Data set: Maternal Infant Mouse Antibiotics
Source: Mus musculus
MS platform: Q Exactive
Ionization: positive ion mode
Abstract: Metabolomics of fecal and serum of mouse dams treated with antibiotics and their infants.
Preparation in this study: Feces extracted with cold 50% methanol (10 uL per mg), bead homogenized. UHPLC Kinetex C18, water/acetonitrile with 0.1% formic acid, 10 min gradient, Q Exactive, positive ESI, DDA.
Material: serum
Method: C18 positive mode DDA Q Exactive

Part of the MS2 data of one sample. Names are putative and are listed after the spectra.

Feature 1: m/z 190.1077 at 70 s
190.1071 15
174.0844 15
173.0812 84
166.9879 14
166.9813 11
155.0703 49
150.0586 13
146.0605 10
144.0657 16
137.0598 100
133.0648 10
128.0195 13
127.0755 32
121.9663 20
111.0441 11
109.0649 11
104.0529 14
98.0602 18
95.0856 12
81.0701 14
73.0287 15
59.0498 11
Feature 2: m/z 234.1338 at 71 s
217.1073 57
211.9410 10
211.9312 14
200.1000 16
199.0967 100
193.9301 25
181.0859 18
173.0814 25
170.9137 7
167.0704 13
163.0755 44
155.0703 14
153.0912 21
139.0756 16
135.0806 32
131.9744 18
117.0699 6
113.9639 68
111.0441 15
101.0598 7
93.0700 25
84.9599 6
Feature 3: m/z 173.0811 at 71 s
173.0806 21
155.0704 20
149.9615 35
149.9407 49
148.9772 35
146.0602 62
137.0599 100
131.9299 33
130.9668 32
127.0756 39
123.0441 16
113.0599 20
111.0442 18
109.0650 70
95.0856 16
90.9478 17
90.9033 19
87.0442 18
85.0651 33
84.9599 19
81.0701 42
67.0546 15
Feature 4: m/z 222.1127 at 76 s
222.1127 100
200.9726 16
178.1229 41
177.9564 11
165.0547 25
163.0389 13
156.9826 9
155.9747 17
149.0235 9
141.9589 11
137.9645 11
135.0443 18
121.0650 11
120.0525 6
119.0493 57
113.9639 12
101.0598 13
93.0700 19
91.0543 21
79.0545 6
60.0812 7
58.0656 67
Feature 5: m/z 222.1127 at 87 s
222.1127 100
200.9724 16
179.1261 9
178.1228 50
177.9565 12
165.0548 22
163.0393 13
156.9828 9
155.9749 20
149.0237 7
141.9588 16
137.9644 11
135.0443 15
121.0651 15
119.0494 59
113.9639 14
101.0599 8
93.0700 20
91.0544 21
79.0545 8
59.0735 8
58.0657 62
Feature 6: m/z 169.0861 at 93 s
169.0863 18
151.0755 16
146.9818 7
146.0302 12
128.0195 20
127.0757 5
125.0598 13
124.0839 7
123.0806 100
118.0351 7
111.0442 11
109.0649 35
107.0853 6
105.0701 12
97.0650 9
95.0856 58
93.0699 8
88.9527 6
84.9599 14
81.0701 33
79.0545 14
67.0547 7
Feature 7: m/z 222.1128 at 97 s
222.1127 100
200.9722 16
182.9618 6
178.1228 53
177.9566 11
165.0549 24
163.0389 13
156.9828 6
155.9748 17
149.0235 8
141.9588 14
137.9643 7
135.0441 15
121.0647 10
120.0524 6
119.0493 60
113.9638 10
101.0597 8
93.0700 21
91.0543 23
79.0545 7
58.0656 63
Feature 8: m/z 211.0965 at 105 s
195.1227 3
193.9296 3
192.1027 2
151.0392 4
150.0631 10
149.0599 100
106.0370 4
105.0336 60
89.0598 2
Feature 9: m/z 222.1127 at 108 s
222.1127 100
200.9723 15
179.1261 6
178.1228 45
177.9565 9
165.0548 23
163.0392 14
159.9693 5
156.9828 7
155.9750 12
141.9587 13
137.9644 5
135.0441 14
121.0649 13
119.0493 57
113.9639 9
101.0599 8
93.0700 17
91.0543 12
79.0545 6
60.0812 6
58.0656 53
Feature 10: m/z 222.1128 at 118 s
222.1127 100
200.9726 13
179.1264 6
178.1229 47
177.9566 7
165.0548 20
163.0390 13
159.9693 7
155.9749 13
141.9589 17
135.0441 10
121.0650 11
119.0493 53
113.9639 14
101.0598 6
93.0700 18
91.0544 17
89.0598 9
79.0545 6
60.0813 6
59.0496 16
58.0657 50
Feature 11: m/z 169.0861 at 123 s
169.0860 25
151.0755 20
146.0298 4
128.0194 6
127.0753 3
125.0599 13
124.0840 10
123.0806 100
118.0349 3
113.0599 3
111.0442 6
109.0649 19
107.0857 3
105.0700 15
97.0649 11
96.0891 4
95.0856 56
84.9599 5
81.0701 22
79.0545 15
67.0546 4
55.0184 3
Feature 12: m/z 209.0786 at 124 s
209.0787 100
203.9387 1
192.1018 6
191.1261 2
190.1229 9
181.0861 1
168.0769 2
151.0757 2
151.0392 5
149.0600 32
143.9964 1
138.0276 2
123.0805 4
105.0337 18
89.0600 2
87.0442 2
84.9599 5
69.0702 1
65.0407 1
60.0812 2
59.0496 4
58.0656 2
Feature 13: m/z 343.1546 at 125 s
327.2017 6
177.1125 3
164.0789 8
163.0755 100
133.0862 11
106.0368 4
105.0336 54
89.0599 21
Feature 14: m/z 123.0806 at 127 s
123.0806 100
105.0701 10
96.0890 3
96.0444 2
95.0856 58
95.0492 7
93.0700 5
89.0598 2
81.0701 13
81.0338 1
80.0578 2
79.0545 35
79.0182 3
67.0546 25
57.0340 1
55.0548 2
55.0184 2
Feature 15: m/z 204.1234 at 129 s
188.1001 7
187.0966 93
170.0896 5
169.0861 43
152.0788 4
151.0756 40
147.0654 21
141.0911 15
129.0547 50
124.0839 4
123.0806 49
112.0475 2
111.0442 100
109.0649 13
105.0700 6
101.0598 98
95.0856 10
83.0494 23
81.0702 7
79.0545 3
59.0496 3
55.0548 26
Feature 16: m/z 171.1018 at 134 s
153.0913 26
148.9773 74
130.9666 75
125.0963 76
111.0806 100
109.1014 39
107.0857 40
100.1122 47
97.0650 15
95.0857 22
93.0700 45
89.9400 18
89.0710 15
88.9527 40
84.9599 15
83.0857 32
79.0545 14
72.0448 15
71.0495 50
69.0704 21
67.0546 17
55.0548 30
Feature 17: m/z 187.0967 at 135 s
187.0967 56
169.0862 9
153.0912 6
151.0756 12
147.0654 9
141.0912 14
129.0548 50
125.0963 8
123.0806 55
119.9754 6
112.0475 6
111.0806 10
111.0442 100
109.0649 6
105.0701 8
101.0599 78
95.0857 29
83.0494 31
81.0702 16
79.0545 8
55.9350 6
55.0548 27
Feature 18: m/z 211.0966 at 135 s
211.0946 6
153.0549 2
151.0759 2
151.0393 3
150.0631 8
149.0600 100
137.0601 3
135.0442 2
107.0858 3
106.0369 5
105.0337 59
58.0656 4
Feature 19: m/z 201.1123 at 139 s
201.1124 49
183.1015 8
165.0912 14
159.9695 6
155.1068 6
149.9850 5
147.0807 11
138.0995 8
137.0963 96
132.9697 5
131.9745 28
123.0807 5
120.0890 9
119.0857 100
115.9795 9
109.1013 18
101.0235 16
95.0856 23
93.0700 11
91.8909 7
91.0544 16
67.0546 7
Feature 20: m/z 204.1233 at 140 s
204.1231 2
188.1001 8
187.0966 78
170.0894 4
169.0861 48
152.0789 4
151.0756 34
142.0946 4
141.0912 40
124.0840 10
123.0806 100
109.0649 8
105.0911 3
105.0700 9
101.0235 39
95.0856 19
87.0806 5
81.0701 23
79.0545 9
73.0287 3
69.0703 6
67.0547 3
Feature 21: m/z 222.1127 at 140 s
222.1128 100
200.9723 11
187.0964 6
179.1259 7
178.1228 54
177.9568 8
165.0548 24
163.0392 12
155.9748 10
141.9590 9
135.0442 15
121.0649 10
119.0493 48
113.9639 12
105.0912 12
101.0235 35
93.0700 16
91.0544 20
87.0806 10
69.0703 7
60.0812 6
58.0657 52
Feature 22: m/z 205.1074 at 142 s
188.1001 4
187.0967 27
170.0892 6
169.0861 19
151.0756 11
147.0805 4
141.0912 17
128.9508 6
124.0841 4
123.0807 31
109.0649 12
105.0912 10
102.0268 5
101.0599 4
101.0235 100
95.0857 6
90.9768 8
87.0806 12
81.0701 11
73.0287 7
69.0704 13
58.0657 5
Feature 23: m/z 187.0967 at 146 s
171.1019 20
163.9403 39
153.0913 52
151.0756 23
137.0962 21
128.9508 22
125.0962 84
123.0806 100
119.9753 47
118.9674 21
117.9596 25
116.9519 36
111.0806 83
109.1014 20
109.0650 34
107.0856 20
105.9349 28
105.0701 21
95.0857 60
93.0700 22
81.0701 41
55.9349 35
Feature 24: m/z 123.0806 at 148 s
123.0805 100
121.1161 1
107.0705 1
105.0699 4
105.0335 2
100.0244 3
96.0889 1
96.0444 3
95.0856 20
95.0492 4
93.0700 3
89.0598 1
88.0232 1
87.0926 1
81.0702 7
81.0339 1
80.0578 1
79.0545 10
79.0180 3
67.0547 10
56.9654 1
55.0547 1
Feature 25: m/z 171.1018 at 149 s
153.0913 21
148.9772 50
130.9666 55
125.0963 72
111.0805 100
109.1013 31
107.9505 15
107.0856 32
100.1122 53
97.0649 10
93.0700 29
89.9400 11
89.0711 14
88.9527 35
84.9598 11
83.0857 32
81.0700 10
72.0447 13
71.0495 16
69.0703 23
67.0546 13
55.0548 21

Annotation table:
1 (190.1077): Ion formula C8H16NO4+; adduct and structure open.
Peak assignments: 59.0498 C3H7O+ | 73.0287 C3H5O2+ | 81.0701 C6H9+ | 95.0856 C7H11+ (loss of CH5NO4) | 109.0649 C7H9O+ (loss of CH7NO3) | 111.0441 C6H7O2+ (loss of C2H9NO2) | 127.0755 C7H11O2+ (loss of CH5NO2) | 137.0598 C8H9O2+ (loss of 2 H2O + NH3) | 155.0703 C8H11O3+ (loss of H2O + NH3) | 173.0812 C8H13O4+ (loss of NH3) | 190.1071 precursor
2 (234.1338): Likely formula C10H16O5 ([M+NH4]+, ion C10H20NO5+).
Peak assignments: 93.0700 C7H9+ | 101.0598 C5H9O2+ | 111.0441 C6H7O2+ | 117.0699 C9H9+ | 135.0806 C9H11O+ (loss of CH9NO4) | 139.0756 C8H11O2+ (loss of C2H9NO3) | 153.0912 C9H13O2+ (loss of CH7NO3) | 155.0703 C8H11O3+ (loss of C2H9NO2) | 163.0755 C10H11O2+ (loss of H9NO3) | 167.0704 C9H11O3+ (loss of CH9NO2) | 173.0814 C8H13O4+ (loss of C2H7NO) | 181.0859 C10H13O3+ (loss of 2 H2O + NH3) | 199.0967 C10H15O4+ (loss of H2O + NH3) | 217.1073 C10H17O5+ (loss of NH3)
3 (173.0811): Ion formula C8H13O4+; adduct and structure open.
Peak assignments: 67.0546 C5H7+ | 81.0701 C6H9+ (loss of C2H4O4) | 85.0651 C5H9O+ (loss of C3H4O3) | 87.0442 C4H7O2+ (loss of C4H6O2) | 95.0856 C7H11+ (loss of CH2O4) | 109.0650 C7H9O+ (loss of CH2O2 + H2O) | 111.0442 C6H7O2+ (loss of C2H6O2) | 113.0599 C6H9O2+ (loss of C2H4O2) | 123.0441 C7H7O2+ (loss of CH6O2) | 127.0756 C7H11O2+ (loss of CH2O2) | 137.0599 C8H9O2+ (loss of 2 H2O) | 155.0704 C8H11O3+ (loss of H2O) | 173.0806 precursor
4 (222.1127): Ion formula C12H16NO3+; adduct and structure open. (p = 1.00).
Peak assignments: 58.0656 C3H8N+ | 60.0812 C3H10N+ | 79.0545 C6H7+ | 91.0543 C7H7+ | 93.0700 C7H9+ | 101.0598 C5H9O2+ | 119.0493 C8H7O+ | 121.0650 C8H9O+ | 135.0443 C8H7O2+ (loss of C4H9NO) | 149.0235 C8H5O3+ (loss of C4H11N) | 163.0389 C9H7O3+ (loss of C3H9N) | 165.0547 C9H9O3+ (loss of C3H7N) | 178.1229 C11H16NO+ (loss of CO2) | 222.1127 precursor
5 (222.1127): Ion formula C12H16NO3+; adduct and structure open. (p = 1.00).
Peak assignments: 58.0657 C3H8N+ | 79.0545 C6H7+ | 91.0544 C7H7+ | 93.0700 C7H9+ | 101.0599 C5H9O2+ | 119.0494 C8H7O+ | 121.0651 C8H9O+ | 135.0443 C8H7O2+ (loss of C4H9NO) | 149.0237 C8H5O3+ (loss of C4H11N) | 163.0393 C9H7O3+ (loss of C3H9N) | 165.0548 C9H9O3+ (loss of C3H7N) | 178.1228 C11H16NO+ (loss of CO2) | 222.1127 precursor
6 (169.0861): Likely formula C9H12O3 ([M+H]+, ion C9H13O3+).
Peak assignments: 67.0547 C5H7+ | 79.0545 C6H7+ (loss of C3H6O3) | 81.0701 C6H9+ (loss of C3H4O3) | 93.0699 C7H9+ (loss of C2H4O3) | 95.0856 C7H11+ (loss of C2H2O3) | 97.0650 C6H9O+ (loss of C3H4O2) | 105.0701 C8H9+ (loss of CH2O2 + H2O) | 107.0853 C8H11+ (loss of CH2O3) | 109.0649 C7H9O+ (loss of C2H4O2) | 111.0442 C6H7O2+ (loss of C3H6O) | 123.0806 C8H11O+ (loss of CH2O2) | 125.0598 C7H9O2+ (loss of C2H4O) | 127.0757 C7H11O2+ (loss of C2H2O) | 151.0755 C9H11O2+ (loss of H2O) | 169.0863 precursor
7 (222.1128): Ion formula C12H16NO3+; adduct and structure open. (p = 1.00).
Peak assignments: 58.0656 C3H8N+ | 79.0545 C6H7+ | 91.0543 C7H7+ | 93.0700 C7H9+ | 101.0597 C5H9O2+ | 119.0493 C8H7O+ | 121.0647 C8H9O+ | 135.0441 C8H7O2+ (loss of C4H9NO) | 149.0235 C8H5O3+ (loss of C4H11N) | 163.0389 C9H7O3+ (loss of C3H9N) | 165.0549 C9H9O3+ (loss of C3H7N) | 178.1228 C11H16NO+ (loss of CO2) | 222.1127 precursor
8 (211.0965): Likely formula C11H14O4 ([M+H]+, ion C11H15O4+). Likely class: Benzene and substituted derivatives. (p = 0.99).
Ranked candidates for C11H14O4 [M+H]+: 0.57 2-(2-Hydroxyethoxy)ethyl benzoate, O=C(OCCOCCO)c1ccccc1 | 0.43 something else
Peak assignments: 105.0336 C7H5O+ | 149.0599 C9H9O2+ (loss of C2H6O2) | 151.0392 C8H7O3+ (loss of C3H8O)
9 (222.1127): Ion formula C12H16NO3+; adduct and structure open. (p = 1.00).
Peak assignments: 58.0656 C3H8N+ | 60.0812 C3H10N+ | 79.0545 C6H7+ | 91.0543 C7H7+ | 93.0700 C7H9+ | 101.0599 C5H9O2+ | 119.0493 C8H7O+ | 121.0649 C8H9O+ | 135.0441 C8H7O2+ (loss of C4H9NO) | 163.0392 C9H7O3+ (loss of C3H9N) | 165.0548 C9H9O3+ (loss of C3H7N) | 178.1228 C11H16NO+ (loss of CO2) | 222.1127 precursor
10 (222.1128): Ion formula C12H16NO3+; adduct and structure open.
Peak assignments: 58.0657 C3H8N+ | 59.0496 C3H7O+ | 60.0813 C3H10N+ | 79.0545 C6H7+ | 91.0544 C7H7+ | 93.0700 C7H9+ | 101.0598 C5H9O2+ | 119.0493 C8H7O+ | 121.0650 C8H9O+ | 135.0441 C8H7O2+ (loss of C4H9NO) | 163.0390 C9H7O3+ (loss of C3H9N) | 165.0548 C9H9O3+ (loss of C3H7N) | 178.1229 C11H16NO+ (loss of CO2) | 222.1127 precursor
11 (169.0861): Ion formula C9H13O3+; adduct and structure open.
Peak assignments: 67.0546 C5H7+ | 79.0545 C6H7+ (loss of C3H6O3) | 81.0701 C6H9+ (loss of C3H4O3) | 95.0856 C7H11+ (loss of C2H2O3) | 97.0649 C6H9O+ (loss of C3H4O2) | 105.0700 C8H9+ (loss of CH2O2 + H2O) | 109.0649 C7H9O+ (loss of C2H4O2) | 111.0442 C6H7O2+ (loss of C3H6O) | 123.0806 C8H11O+ (loss of CH2O2) | 125.0599 C7H9O2+ (loss of C2H4O) | 151.0755 C9H11O2+ (loss of H2O) | 169.0860 precursor
12 (209.0786): Likely formula C9H14O4 ([M+Na]+, ion C9H14NaO4+). Another ion of the same compound would help confirm this. (p = 0.91).
Peak assignments: 59.0496 C3H7O+ | 87.0442 C4H7O2+ | 89.0600 C4H9O2+ | 105.0337 C7H5O+ | 123.0805 C8H11O+ (loss of CH3NaO3) | 149.0600 C9H9O2+ (loss of H5NaO2) | 151.0757 C9H11O2+ (loss of H3NaO2) | 209.0787 precursor
13 (343.1546): Ion formula C20H23O5+; adduct and structure open. Likely class: Benzene and substituted derivatives.
Peak assignments: 105.0336 C7H5O+ | 163.0755 C10H11O2+
14 (123.0806): Ion formula C8H11O+; adduct and structure open. (p = 1.00).
Peak assignments: 67.0546 C5H7+ (loss of C3H4O) | 79.0182 C5H3O+ (loss of C3H8) | 79.0545 C6H7+ (loss of C2H4O) | 81.0701 C6H9+ (loss of C2H2O) | 93.0700 C7H9+ (loss of CH2O) | 95.0492 C6H7O+ (loss of C2H4) | 95.0856 C7H11+ (loss of CO) | 105.0701 C8H9+ (loss of H2O) | 123.0806 precursor
15 (204.1234): Ion formula C9H18NO4+; adduct and structure open.
Peak assignments: 55.0548 C4H7+ | 81.0702 C6H9+ | 83.0494 C5H7O+ | 95.0856 C7H11+ | 101.0598 C5H9O2+ | 105.0700 C8H9+ (loss of CH9NO4) | 109.0649 C7H9O+ (loss of C2H9NO3) | 111.0442 C6H7O2+ (loss of C3H11NO2) | 123.0806 C8H11O+ (loss of CH7NO3) | 129.0547 C6H9O3+ (loss of C3H9NO) | 141.0911 C8H13O2+ (loss of CH5NO2) | 147.0654 C6H11O4+ (loss of C3H7N) | 151.0756 C9H11O2+ (loss of 2 H2O + NH3) | 169.0861 C9H13O3+ (loss of H2O + NH3) | 187.0966 C9H15O4+ (loss of NH3)
16 (171.1018): Likely formula C9H14O3 ([M+H]+, ion C9H15O3+). (p = 0.93).
Peak assignments: 55.0548 C4H7+ | 67.0546 C5H7+ | 69.0704 C5H9+ | 71.0495 C4H7O+ | 79.0545 C6H7+ (loss of C3H8O3) | 83.0857 C6H11+ (loss of C3H4O3) | 93.0700 C7H9+ (loss of C2H6O3) | 95.0857 C7H11+ (loss of C2H4O3) | 97.0650 C6H9O+ (loss of C3H6O2) | 107.0857 C8H11+ (loss of CH2O2 + H2O) | 109.1014 C8H13+ (loss of CH2O3) | 111.0806 C7H11O+ (loss of C2H4O2) | 125.0963 C8H13O+ (loss of CH2O2) | 153.0913 C9H13O2+ (loss of H2O)
17 (187.0967): Ion formula C9H15O4+; adduct and structure open.
Peak assignments: 55.0548 C4H7+ | 79.0545 C6H7+ | 81.0702 C6H9+ | 83.0494 C5H7O+ | 95.0857 C7H11+ (loss of C2H4O4) | 101.0599 C5H9O2+ (loss of C4H6O2) | 105.0701 C8H9+ (loss of CH6O4) | 109.0649 C7H9O+ (loss of C2H6O3) | 111.0442 C6H7O2+ (loss of C3H8O2) | 111.0806 C7H11O+ (loss of C2H4O3) | 123.0806 C8H11O+ (loss of CH2O2 + H2O) | 125.0963 C8H13O+ (loss of CH2O3) | 129.0548 C6H9O3+ (loss of C3H6O) | 141.0912 C8H13O2+ (loss of CH2O2) | 147.0654 C6H11O4+ (loss of C3H4) | 151.0756 C9H11O2+ (loss of 2 H2O) | 169.0862 C9H13O3+ (loss of H2O) | 187.0967 precursor
18 (211.0966): Likely formula C11H14O4 ([M+H]+, ion C11H15O4+). (p = 0.99).
Ranked candidates for C11H14O4 [M+H]+: 0.57 2-(2-Hydroxyethoxy)ethyl benzoate, O=C(OCCOCCO)c1ccccc1 | 0.43 something else
Peak assignments: 105.0337 C7H5O+ | 149.0600 C9H9O2+ (loss of C2H6O2) | 211.0946 precursor
19 (201.1123): Ion formula C10H17O4+; adduct and structure open. (p = 1.00).
Peak assignments: 67.0546 C5H7+ | 91.0544 C7H7+ | 93.0700 C7H9+ | 95.0856 C7H11+ | 101.0235 C4H5O3+ | 109.1013 C8H13+ (loss of C2H4O4) | 119.0857 C9H11+ (loss of CH6O4) | 123.0807 C8H11O+ (loss of C2H6O3) | 137.0963 C9H13O+ (loss of CH2O2 + H2O) | 147.0807 C10H11O+ (loss of 3 H2O) | 155.1068 C9H15O2+ (loss of CH2O2) | 165.0912 C10H13O2+ (loss of 2 H2O) | 183.1015 C10H15O3+ (loss of H2O) | 201.1124 precursor
20 (204.1233): Ion formula C9H18NO4+; adduct and structure open.
Peak assignments: 69.0703 C5H9+ | 79.0545 C6H7+ | 81.0701 C6H9+ | 87.0806 C5H11O+ | 95.0856 C7H11+ | 101.0235 C4H5O3+ | 105.0700 C8H9+ (loss of CH9NO4) | 109.0649 C7H9O+ (loss of C2H9NO3) | 123.0806 C8H11O+ (loss of CH7NO3) | 141.0912 C8H13O2+ (loss of CH5NO2) | 151.0756 C9H11O2+ (loss of 2 H2O + NH3) | 169.0861 C9H13O3+ (loss of H2O + NH3) | 187.0966 C9H15O4+ (loss of NH3) | 204.1231 precursor
21 (222.1127): Ion formula C12H16NO3+; adduct and structure open. (p = 1.00).
Peak assignments: 58.0657 C3H8N+ | 60.0812 C3H10N+ | 69.0703 C5H9+ | 87.0806 C5H11O+ | 91.0544 C7H7+ | 93.0700 C7H9+ | 101.0235 C4H5O3+ | 119.0493 C8H7O+ | 121.0649 C8H9O+ | 135.0442 C8H7O2+ (loss of C4H9NO) | 163.0392 C9H7O3+ (loss of C3H9N) | 165.0548 C9H9O3+ (loss of C3H7N) | 178.1228 C11H16NO+ (loss of CO2) | 222.1128 precursor
22 (205.1074): Likely formula C9H16O5 ([M+H]+, ion C9H17O5+). (p = 0.99).
Peak assignments: 69.0704 C5H9+ | 73.0287 C3H5O2+ | 81.0701 C6H9+ | 87.0806 C5H11O+ | 95.0857 C7H11+ | 101.0235 C4H5O3+ | 105.0912 C5H13O2+ | 109.0649 C7H9O+ (loss of C2H8O4) | 123.0807 C8H11O+ (loss of CH6O4) | 141.0912 C8H13O2+ (loss of CH2O2 + H2O) | 151.0756 C9H11O2+ (loss of 3 H2O) | 169.0861 C9H13O3+ (loss of 2 H2O) | 187.0967 C9H15O4+ (loss of H2O)
23 (187.0967): Likely formula C9H14O4 ([M+H]+, ion C9H15O4+). (p = 0.95).
Peak assignments: 81.0701 C6H9+ | 93.0700 C7H9+ (loss of C2H6O4) | 95.0857 C7H11+ (loss of C2H4O4) | 105.0701 C8H9+ (loss of CH6O4) | 107.0856 C8H11+ (loss of CH4O4) | 109.0650 C7H9O+ (loss of C2H6O3) | 109.1014 C8H13+ (loss of CH2O4) | 111.0806 C7H11O+ (loss of C2H4O3) | 123.0806 C8H11O+ (loss of CH2O2 + H2O) | 125.0962 C8H13O+ (loss of CH2O3) | 151.0756 C9H11O2+ (loss of 2 H2O)
24 (123.0806): Ion formula C8H11O+; adduct and structure open. May be an in-source fragment.
Peak assignments: 55.0547 C4H7+ (loss of C4H4O) | 67.0547 C5H7+ (loss of C3H4O) | 79.0180 C5H3O+ (loss of C3H8) | 79.0545 C6H7+ (loss of C2H4O) | 81.0339 C5H5O+ (loss of C3H6) | 81.0702 C6H9+ (loss of C2H2O) | 93.0700 C7H9+ (loss of CH2O) | 95.0492 C6H7O+ (loss of C2H4) | 95.0856 C7H11+ (loss of CO) | 105.0699 C8H9+ (loss of H2O) | 123.0805 precursor
25 (171.1018): Likely formula C9H14O3 ([M+H]+, ion C9H15O3+). (p = 0.93).
Peak assignments: 55.0548 C4H7+ | 67.0546 C5H7+ | 69.0703 C5H9+ | 71.0495 C4H7O+ | 81.0700 C6H9+ (loss of C3H6O3) | 83.0857 C6H11+ (loss of C3H4O3) | 93.0700 C7H9+ (loss of C2H6O3) | 97.0649 C6H9O+ (loss of C3H6O2) | 107.0856 C8H11+ (loss of CH2O2 + H2O) | 109.1013 C8H13+ (loss of CH2O3) | 111.0805 C7H11O+ (loss of C2H4O2) | 125.0963 C8H13O+ (loss of CH2O2) | 153.0913 C9H13O2+ (loss of H2O)
